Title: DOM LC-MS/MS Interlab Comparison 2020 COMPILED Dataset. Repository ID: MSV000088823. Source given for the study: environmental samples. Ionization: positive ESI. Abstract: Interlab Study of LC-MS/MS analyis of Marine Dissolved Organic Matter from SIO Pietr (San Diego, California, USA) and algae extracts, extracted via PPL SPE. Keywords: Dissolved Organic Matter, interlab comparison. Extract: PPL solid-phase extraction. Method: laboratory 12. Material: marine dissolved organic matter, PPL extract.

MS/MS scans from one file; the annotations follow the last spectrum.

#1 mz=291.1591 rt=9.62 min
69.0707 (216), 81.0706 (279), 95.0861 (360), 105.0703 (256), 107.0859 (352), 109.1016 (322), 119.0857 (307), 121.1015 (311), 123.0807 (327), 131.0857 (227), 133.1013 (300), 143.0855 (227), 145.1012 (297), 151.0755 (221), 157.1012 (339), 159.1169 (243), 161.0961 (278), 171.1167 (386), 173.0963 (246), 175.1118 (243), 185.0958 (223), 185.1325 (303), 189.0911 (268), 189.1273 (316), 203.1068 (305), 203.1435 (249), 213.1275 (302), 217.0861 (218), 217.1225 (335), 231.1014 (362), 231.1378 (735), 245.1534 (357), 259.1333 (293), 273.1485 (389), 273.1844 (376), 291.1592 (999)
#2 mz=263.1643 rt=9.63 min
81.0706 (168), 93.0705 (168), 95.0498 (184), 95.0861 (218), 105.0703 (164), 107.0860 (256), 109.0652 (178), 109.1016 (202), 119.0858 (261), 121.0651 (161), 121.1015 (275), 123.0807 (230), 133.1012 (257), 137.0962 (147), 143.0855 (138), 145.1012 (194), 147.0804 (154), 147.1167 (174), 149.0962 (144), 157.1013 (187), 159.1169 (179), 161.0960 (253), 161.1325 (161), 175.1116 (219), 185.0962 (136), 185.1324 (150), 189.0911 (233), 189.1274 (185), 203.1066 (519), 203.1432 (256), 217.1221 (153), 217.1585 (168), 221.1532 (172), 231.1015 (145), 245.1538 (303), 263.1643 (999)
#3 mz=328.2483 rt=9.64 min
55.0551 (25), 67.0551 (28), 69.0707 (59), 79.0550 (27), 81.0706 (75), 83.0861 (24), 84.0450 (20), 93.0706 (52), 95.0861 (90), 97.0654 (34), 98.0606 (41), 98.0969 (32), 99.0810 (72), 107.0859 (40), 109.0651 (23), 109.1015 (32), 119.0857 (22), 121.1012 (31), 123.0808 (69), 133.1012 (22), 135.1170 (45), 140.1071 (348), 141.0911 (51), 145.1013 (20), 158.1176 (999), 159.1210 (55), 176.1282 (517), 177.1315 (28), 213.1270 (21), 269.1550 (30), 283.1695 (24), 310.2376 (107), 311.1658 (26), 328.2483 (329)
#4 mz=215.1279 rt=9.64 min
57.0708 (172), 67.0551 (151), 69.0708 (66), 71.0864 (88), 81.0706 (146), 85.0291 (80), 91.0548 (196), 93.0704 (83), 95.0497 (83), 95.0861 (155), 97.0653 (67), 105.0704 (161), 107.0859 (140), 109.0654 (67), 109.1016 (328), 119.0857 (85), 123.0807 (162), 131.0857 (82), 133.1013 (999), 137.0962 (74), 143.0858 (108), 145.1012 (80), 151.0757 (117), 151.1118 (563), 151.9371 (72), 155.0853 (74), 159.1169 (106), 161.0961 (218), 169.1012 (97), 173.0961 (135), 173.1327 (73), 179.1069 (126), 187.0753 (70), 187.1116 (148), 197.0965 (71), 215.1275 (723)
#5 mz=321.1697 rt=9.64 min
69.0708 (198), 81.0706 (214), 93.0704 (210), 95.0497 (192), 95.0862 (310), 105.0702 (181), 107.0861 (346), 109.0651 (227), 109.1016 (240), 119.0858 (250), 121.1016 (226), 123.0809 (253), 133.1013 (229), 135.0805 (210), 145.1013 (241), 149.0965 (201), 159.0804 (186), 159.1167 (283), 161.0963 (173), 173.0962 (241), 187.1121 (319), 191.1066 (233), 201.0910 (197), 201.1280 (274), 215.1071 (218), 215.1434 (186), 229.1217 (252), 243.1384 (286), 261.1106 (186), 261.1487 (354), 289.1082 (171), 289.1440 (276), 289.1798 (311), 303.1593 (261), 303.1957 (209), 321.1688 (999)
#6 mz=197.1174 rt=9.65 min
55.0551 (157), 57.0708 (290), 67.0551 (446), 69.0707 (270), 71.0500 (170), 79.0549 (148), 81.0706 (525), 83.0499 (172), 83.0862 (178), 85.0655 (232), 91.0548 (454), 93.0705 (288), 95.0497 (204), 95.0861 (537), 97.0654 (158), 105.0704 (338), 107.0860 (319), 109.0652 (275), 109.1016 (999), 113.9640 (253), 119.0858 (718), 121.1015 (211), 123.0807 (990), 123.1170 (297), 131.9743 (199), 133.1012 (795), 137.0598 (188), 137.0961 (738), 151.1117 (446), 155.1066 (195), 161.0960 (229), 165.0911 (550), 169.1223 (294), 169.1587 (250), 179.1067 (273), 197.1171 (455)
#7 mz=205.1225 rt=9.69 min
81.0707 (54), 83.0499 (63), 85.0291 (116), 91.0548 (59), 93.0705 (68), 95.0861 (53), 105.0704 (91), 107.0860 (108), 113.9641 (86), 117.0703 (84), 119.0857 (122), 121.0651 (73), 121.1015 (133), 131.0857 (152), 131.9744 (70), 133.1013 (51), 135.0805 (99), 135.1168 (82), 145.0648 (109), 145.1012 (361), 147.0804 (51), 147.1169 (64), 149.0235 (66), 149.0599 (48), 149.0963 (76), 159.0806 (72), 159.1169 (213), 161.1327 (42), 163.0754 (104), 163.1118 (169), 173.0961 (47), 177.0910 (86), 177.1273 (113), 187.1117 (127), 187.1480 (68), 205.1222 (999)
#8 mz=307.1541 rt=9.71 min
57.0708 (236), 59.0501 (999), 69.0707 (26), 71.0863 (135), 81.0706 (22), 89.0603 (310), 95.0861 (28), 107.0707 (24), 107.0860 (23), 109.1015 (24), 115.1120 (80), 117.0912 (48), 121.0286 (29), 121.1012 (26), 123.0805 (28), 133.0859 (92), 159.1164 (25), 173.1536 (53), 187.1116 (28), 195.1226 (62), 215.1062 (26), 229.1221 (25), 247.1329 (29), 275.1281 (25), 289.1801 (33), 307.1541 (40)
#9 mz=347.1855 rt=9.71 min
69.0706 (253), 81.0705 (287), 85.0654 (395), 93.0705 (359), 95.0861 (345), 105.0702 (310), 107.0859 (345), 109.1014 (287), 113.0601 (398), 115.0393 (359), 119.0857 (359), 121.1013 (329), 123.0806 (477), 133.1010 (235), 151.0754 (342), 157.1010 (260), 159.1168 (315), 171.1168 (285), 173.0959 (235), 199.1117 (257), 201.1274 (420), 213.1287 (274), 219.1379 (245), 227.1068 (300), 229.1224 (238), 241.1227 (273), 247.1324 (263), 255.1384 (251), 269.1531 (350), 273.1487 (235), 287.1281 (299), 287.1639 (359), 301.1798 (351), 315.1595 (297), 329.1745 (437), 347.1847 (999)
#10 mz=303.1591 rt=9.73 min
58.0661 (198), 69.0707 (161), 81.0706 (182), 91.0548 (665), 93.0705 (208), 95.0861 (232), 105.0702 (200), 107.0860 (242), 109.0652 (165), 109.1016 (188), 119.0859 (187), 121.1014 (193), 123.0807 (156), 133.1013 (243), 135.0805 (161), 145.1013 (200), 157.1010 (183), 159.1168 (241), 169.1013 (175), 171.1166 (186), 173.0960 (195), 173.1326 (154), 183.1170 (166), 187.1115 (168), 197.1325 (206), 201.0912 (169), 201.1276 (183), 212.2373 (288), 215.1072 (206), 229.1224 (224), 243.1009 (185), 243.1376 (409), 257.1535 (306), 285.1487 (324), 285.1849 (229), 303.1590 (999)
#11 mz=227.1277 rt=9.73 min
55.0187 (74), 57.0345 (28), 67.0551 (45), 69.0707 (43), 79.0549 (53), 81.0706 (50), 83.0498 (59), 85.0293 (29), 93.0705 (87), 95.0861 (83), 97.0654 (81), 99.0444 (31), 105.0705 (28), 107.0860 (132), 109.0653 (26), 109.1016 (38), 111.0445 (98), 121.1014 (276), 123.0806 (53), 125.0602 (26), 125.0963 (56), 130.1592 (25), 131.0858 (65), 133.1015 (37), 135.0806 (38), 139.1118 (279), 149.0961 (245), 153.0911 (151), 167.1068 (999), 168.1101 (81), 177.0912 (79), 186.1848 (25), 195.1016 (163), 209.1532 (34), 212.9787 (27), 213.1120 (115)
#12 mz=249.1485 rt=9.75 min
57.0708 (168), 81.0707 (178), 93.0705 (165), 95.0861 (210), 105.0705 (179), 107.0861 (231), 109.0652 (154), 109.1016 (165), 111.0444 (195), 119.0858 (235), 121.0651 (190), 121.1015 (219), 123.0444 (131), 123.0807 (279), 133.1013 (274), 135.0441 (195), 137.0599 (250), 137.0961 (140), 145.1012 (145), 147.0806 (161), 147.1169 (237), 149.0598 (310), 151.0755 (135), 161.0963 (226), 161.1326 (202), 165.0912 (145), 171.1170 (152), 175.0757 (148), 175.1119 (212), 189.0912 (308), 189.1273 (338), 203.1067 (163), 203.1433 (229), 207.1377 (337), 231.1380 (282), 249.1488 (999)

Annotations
1 (291.1591): The ion is C17H23O4+.
Peaks: 291.1592 = C17H23O4+ precursor | 273.1485 = C17H21O3+ | 259.1333 = C16H19O3+ | 245.1534 = C16H21O2+ | 231.1378 = C15H19O2+ | 231.1014 = C14H15O3+ | 217.1225 = C14H17O2+ | 217.0861 = C13H13O3+ | 213.1275 = C15H17O+ | 203.1435 = C14H19O+ | 203.1068 = C13H15O2+ | 189.1273 = C13H17O+ | 189.0911 = C12H13O2+ | 185.1325 = C14H17+ | 185.0958 = C13H13O+ | 175.1118 = C12H15O+ | 173.0963 = C12H13O+ | 171.1167 = C13H15+ | 161.0961 = C11H13O+ | 159.1169 = C12H15+ | 157.1012 = C12H13+ | 151.0755 = C9H11O2+ | 145.1012 = C11H13+ | 143.0855 = C11H11+ | 131.0857 = C10H11+ | 119.0857 = C9H11+ | 109.1016 = C8H13+ | 107.0859 = C8H11+ | 105.0703 = C8H9+ | 95.0861 = C7H11+ | 81.0706 = C6H9+ | 69.0707 = C5H9+
2 (263.1643): The ion is C16H23O3+.
Peaks: 263.1643 = C16H23O3+ precursor | 245.1538 = C16H21O2+ | 217.1585 = C15H21O+ | 217.1221 = C14H17O2+ | 203.1432 = C14H19O+ | 203.1066 = C13H15O2+ | 189.1274 = C13H17O+ | 189.0911 = C12H13O2+ | 185.1324 = C14H17+ | 185.0962 = C13H13O+ | 175.1116 = C12H15O+ | 161.1325 = C12H17+ | 161.0960 = C11H13O+ | 159.1169 = C12H15+ | 157.1013 = C12H13+ | 149.0962 = C10H13O+ | 147.1167 = C11H15+ | 147.0804 = C10H11O+ | 145.1012 = C11H13+ | 143.0855 = C11H11+ | 137.0962 = C9H13O+ | 121.0651 = C8H9O+ | 119.0858 = C9H11+ | 109.1016 = C8H13+ | 109.0652 = C7H9O+ | 107.0860 = C8H11+ | 105.0703 = C8H9+ | 95.0861 = C7H11+ | 95.0498 = C6H7O+ | 93.0705 = C7H9+ | 81.0706 = C6H9+
3 (328.2483): C18H33NO4, [M+H]+: O=C1CCCCCCCC(C)OC(=O)CC(O)C(CC(C)C)N1 or an isomer (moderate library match).
Peaks: 328.2483 = C18H34NO4+ precursor | 310.2376 = C18H32NO3+ | 176.1282 = C8H18NO3+ | 158.1176 = C8H16NO2+ | 140.1071 = C8H14NO+ | 135.1170 = C10H15+ | 107.0859 = C8H11+
4 (215.1279): The ion is C11H19O4+.
Peaks: 215.1275 = C11H19O4+ precursor | 179.1069 = C11H15O2+ | 161.0961 = C11H13O+ | 151.1118 = C10H15O+ | 151.0757 = C9H11O2+ | 143.0858 = C11H11+ | 137.0962 = C9H13O+ | 131.0857 = C10H11+ | 119.0857 = C9H11+ | 109.1016 = C8H13+ | 109.0654 = C7H9O+ | 107.0859 = C8H11+ | 105.0704 = C8H9+ | 97.0653 = C6H9O+ | 95.0861 = C7H11+ | 95.0497 = C6H7O+ | 93.0704 = C7H9+ | 91.0548 = C7H7+ | 85.0291 = C4H5O2+ | 81.0706 = C6H9+ | 71.0864 = C5H11+ | 69.0708 = C5H9+ | 67.0551 = C5H7+ | 57.0708 = C4H9+
5 (321.1697): The ion is C18H25O5+.
Peaks: 321.1688 = C18H25O5+ precursor | 303.1593 = C18H23O4+ | 289.1440 = C17H21O4+ | 261.1487 = C16H21O3+ | 243.1384 = C16H19O2+ | 215.1434 = C15H19O+ | 215.1071 = C14H15O2+ | 201.1280 = C14H17O+ | 201.0910 = C13H13O2+ | 191.1066 = C12H15O2+ | 187.1121 = C13H15O+ | 173.0962 = C12H13O+ | 161.0963 = C11H13O+ | 159.1167 = C12H15+ | 159.0804 = C11H11O+ | 149.0965 = C10H13O+ | 145.1013 = C11H13+ | 135.0805 = C9H11O+ | 119.0858 = C9H11+ | 109.1016 = C8H13+ | 109.0651 = C7H9O+ | 107.0861 = C8H11+ | 105.0702 = C8H9+ | 95.0862 = C7H11+ | 95.0497 = C6H7O+ | 93.0704 = C7H9+ | 81.0706 = C6H9+ | 69.0708 = C5H9+
6 (197.1174): Level 3: related to the [M+H]+ ion of Methyl jasmonate, CCC=CCC1C(=O)CCC1CC(=O)OC, with -C2H4 (-28.0313 Da). That gives C11H16O3 ([M+H]+). The formula is firmer than the structure.
Peaks: 197.1171 = C11H17O3+ precursor | 179.1067 = C11H15O2+ | 165.0911 = C10H13O2+ | 161.0960 = C11H13O+ | 151.1117 = C10H15O+ | 137.0961 = C9H13O+ | 137.0598 = C8H9O2+ | 123.1170 = C9H15+ | 119.0858 = C9H11+ | 109.1016 = C8H13+ | 109.0652 = C7H9O+ | 107.0860 = C8H11+ | 105.0704 = C8H9+ | 97.0654 = C6H9O+ | 95.0861 = C7H11+ | 95.0497 = C6H7O+ | 93.0705 = C7H9+ | 91.0548 = C7H7+ | 85.0655 = C5H9O+ | 83.0862 = C6H11+ | 83.0499 = C5H7O+ | 81.0706 = C6H9+ | 79.0549 = C6H7+ | 69.0707 = C5H9+ | 67.0551 = C5H7+ | 57.0708 = C4H9+ | 55.0551 = C4H7+
7 (205.1225): The ion is C13H17O2+.
Peaks: 205.1222 = C13H17O2+ precursor | 187.1117 = C13H15O+ | 177.1273 = C12H17O+ | 177.0910 = C11H13O2+ | 173.0961 = C12H13O+ | 163.1118 = C11H15O+ | 163.0754 = C10H11O2+ | 161.1327 = C12H17+ | 159.1169 = C12H15+ | 159.0806 = C11H11O+ | 149.0963 = C10H13O+ | 149.0599 = C9H9O2+ | 147.1169 = C11H15+ | 147.0804 = C10H11O+ | 145.1012 = C11H13+ | 145.0648 = C10H9O+ | 135.1168 = C10H15+ | 135.0805 = C9H11O+ | 131.0857 = C10H11+ | 121.0651 = C8H9O+ | 119.0857 = C9H11+ | 117.0703 = C9H9+ | 107.0860 = C8H11+ | 105.0704 = C8H9+ | 95.0861 = C7H11+ | 93.0705 = C7H9+ | 91.0548 = C7H7+ | 85.0291 = C4H5O2+ | 83.0499 = C5H7O+ | 81.0707 = C6H9+
8 (307.1541): Likely formula C17H22O5 ([M+H]+, ion C17H23O5+).
Peaks: 307.1541 = C17H23O5+ precursor | 117.0912 = C6H13O2+ | 115.1120 = C7H15O+ | 71.0863 = C5H11+ | 59.0501 = C3H7O+ | 57.0708 = C4H9+
9 (347.1855): The ion is C20H27O5+.
Peaks: 347.1847 = C20H27O5+ precursor | 315.1595 = C19H23O4+ | 301.1798 = C19H25O3+ | 287.1281 = C17H19O4+ | 273.1487 = C17H21O3+ | 255.1384 = C17H19O2+ | 241.1227 = C16H17O2+ | 229.1224 = C15H17O2+ | 227.1068 = C15H15O2+ | 219.1379 = C14H19O2+ | 213.1287 = C15H17O+ | 201.1274 = C14H17O+ | 199.1117 = C14H15O+ | 173.0959 = C12H13O+ | 171.1168 = C13H15+ | 159.1168 = C12H15+ | 157.1010 = C12H13+ | 151.0754 = C9H11O2+ | 119.0857 = C9H11+ | 115.0393 = C5H7O3+ | 113.0601 = C6H9O2+ | 109.1014 = C8H13+ | 107.0859 = C8H11+ | 105.0702 = C8H9+ | 95.0861 = C7H11+ | 93.0705 = C7H9+ | 85.0654 = C5H9O+ | 81.0705 = C6H9+ | 69.0706 = C5H9+
10 (303.1591): The ion is C18H23O4+.
Peaks: 303.1590 = C18H23O4+ precursor | 285.1487 = C18H21O3+ | 257.1535 = C17H21O2+ | 229.1224 = C15H17O2+ | 215.1072 = C14H15O2+ | 201.1276 = C14H17O+ | 201.0912 = C13H13O2+ | 197.1325 = C15H17+ | 187.1115 = C13H15O+ | 183.1170 = C14H15+ | 173.1326 = C13H17+ | 173.0960 = C12H13O+ | 171.1166 = C13H15+ | 169.1013 = C13H13+ | 159.1168 = C12H15+ | 157.1010 = C12H13+ | 145.1013 = C11H13+ | 135.0805 = C9H11O+ | 119.0859 = C9H11+ | 109.1016 = C8H13+ | 109.0652 = C7H9O+ | 107.0860 = C8H11+ | 105.0702 = C8H9+ | 95.0861 = C7H11+ | 93.0705 = C7H9+ | 91.0548 = C7H7+ | 81.0706 = C6H9+ | 69.0707 = C5H9+
11 (227.1277): The ion is C12H19O4+.
Peaks: 213.1120 = C11H17O4+ | 195.1016 = C11H15O3+ | 177.0912 = C11H13O2+ | 167.1068 = C10H15O2+ | 153.0911 = C9H13O2+ | 149.0961 = C10H13O+ | 139.1118 = C9H15O+ | 131.0858 = C10H11+ | 125.0963 = C8H13O+ | 111.0445 = C6H7O2+ | 107.0860 = C8H11+ | 97.0654 = C6H9O+ | 95.0861 = C7H11+ | 93.0705 = C7H9+ | 83.0498 = C5H7O+ | 81.0706 = C6H9+ | 79.0549 = C6H7+ | 69.0707 = C5H9+ | 67.0551 = C5H7+ | 55.0187 = C3H3O+
12 (249.1485): The ion is C15H21O3+.
Peaks: 249.1488 = C15H21O3+ precursor | 231.1380 = C15H19O2+ | 207.1377 = C13H19O2+ | 203.1433 = C14H19O+ | 203.1067 = C13H15O2+ | 189.1273 = C13H17O+ | 189.0912 = C12H13O2+ | 175.1119 = C12H15O+ | 175.0757 = C11H11O2+ | 171.1170 = C13H15+ | 165.0912 = C10H13O2+ | 161.1326 = C12H17+ | 161.0963 = C11H13O+ | 151.0755 = C9H11O2+ | 149.0598 = C9H9O2+ | 147.1169 = C11H15+ | 147.0806 = C10H11O+ | 145.1012 = C11H13+ | 137.0961 = C9H13O+ | 137.0599 = C8H9O2+ | 135.0441 = C8H7O2+ | 123.0444 = C7H7O2+ | 121.0651 = C8H9O+ | 119.0858 = C9H11+ | 111.0444 = C6H7O2+ | 109.1016 = C8H13+ | 109.0652 = C7H9O+ | 107.0861 = C8H11+ | 105.0705 = C8H9+ | 95.0861 = C7H11+ | 93.0705 = C7H9+ | 81.0707 = C6H9+ | 57.0708 = C4H9+
